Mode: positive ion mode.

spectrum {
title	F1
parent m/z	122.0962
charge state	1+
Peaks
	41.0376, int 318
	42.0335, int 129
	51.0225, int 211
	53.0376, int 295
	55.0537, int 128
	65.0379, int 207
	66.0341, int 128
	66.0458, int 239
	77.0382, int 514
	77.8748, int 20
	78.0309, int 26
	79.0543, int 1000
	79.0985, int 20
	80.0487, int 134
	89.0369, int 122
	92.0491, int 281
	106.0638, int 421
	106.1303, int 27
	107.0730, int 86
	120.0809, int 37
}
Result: Likely formula C8H11N ([M+H]+, ion C8H12N+). Likely class: Pyridines and derivatives. Retention 17.7 min.
Peak assignments: 92.0491 C6H6N+ (C2H6 lost); 80.0487 C5H6N+ (C3H6 lost); 79.0543 C6H7+ (C2H5N lost); 77.0382 C6H5+ (C2H7N lost); 66.0341 C4H4N+ (C4H8 lost); 65.0379 C5H5+ (C3H7N lost); 55.0537 C4H7+ (C4H5N lost); 53.0376 C4H5+ (C4H7N lost); 51.0225 C4H3+ (C4H9N lost); 42.0335 C2H4N+ (C6H8 lost); 41.0376 C3H5+ (C5H7N lost)
Possible structures for C8H11N [M+H]+ (probability): 2,4,6-Trimethylpyridine, Cc1cc(C)nc(C)c1: 0.28; 2,3,6-trimethylpyridine, Cc1ccc(C)c(C)n1: 0.06; 2,3,5-Trimethylpyridine, Cc1cnc(C)c(C)c1: 0.04; not listed: 0.62

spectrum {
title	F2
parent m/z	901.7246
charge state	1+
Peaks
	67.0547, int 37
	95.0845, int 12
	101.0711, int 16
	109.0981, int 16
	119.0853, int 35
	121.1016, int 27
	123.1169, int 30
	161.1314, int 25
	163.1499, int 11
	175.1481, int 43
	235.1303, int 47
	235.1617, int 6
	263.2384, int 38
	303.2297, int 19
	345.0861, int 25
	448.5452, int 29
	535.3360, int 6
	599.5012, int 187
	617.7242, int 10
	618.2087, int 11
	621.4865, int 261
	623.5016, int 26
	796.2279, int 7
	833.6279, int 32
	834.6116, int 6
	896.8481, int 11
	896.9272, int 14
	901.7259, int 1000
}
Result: Likely formula C59H96O6 ([M+H]+, ion C59H97O6+). Likely class: Glycerolipids. Retention 17.8 min.
Peak assignments: 901.7259 C59H97O6+ (precursor); 623.5016 C41H67O4+; 621.4865 C41H65O4+; 599.5012 C39H67O4+; 175.1481 C13H19+; 161.1314 C12H17+; 123.1169 C9H15+; 121.1016 C9H13+; 119.0853 C9H11+; 95.0845 C7H11+; 67.0547 C5H7+

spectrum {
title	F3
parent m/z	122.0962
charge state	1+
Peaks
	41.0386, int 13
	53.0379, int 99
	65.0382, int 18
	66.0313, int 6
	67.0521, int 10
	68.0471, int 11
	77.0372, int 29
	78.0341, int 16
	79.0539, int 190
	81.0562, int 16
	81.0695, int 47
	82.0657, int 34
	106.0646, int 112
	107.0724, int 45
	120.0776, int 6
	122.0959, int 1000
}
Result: Composition C8H12N+; not identified further. Likely class: Pyridines and derivatives. Retention 17.8 min.
Peak assignments: 122.0959 C8H12N+ (precursor); 107.0724 C7H9N+•; 106.0646 C7H8N+ (CH4 lost); 82.0657 C5H8N+ (C3H4 lost); 81.0695 C6H9+ (C2H3N lost); 79.0539 C6H7+ (C2H5N lost); 78.0341 C5H4N+ (C3H8 lost); 65.0382 C5H5+ (C3H7N lost); 53.0379 C4H5+ (C4H7N lost); 41.0386 C3H5+ (C5H7N lost)

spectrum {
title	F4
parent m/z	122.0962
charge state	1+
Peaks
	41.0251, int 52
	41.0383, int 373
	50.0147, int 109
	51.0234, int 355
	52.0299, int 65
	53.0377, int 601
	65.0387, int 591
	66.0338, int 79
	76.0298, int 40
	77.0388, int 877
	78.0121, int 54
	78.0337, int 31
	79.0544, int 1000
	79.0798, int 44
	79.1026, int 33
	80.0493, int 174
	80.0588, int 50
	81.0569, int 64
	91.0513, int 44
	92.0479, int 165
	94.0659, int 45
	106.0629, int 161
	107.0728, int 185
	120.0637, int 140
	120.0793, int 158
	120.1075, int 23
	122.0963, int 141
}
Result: Composition C8H12N+; not identified further. Likely class: Pyridines and derivatives. Retention 17.8 min.
Peak assignments: 122.0963 C8H12N+ (precursor); 107.0728 C7H9N+•; 94.0659 C6H8N+ (C2H4 lost); 80.0493 C5H6N+ (C3H6 lost); 79.0544 C6H7+ (C2H5N lost); 77.0388 C6H5+ (C2H7N lost); 66.0338 C4H4N+ (C4H8 lost); 65.0387 C5H5+ (C3H7N lost); 53.0377 C4H5+ (C4H7N lost); 51.0234 C4H3+ (C4H9N lost); 50.0147 C4H2+•; 41.0383 C3H5+ (C5H7N lost)

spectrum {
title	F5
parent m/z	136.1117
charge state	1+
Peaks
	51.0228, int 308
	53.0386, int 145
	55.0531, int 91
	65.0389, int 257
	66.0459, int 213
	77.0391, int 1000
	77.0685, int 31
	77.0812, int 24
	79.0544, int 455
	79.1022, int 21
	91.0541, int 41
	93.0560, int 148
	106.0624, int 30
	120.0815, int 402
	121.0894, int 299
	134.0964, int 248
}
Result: Composition C9H14N+; not identified further. Retention 17.8 min.
Peak assignments: 121.0894 C8H11N+•; 120.0815 C8H10N+ (CH4 lost); 91.0541 C7H7+ (C2H7N lost); 79.0544 C6H7+ (C3H7N lost); 77.0391 C6H5+ (C3H9N lost); 65.0389 C5H5+ (C4H9N lost); 53.0386 C4H5+ (C5H9N lost); 51.0228 C4H3+ (C5H11N lost)

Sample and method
Sample origin: Aspergillus section Flavi
Mass spectrometer: Agilent Quadrupole Time-of-Flight LC/MS
Study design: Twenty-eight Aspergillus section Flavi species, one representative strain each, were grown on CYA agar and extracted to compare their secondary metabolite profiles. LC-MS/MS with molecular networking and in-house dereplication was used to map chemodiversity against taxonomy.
Time: 7 days
Extract: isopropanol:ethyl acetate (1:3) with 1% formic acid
Medium: Czapek yeast agar (CYA)
Material: agar culture plugs
Study: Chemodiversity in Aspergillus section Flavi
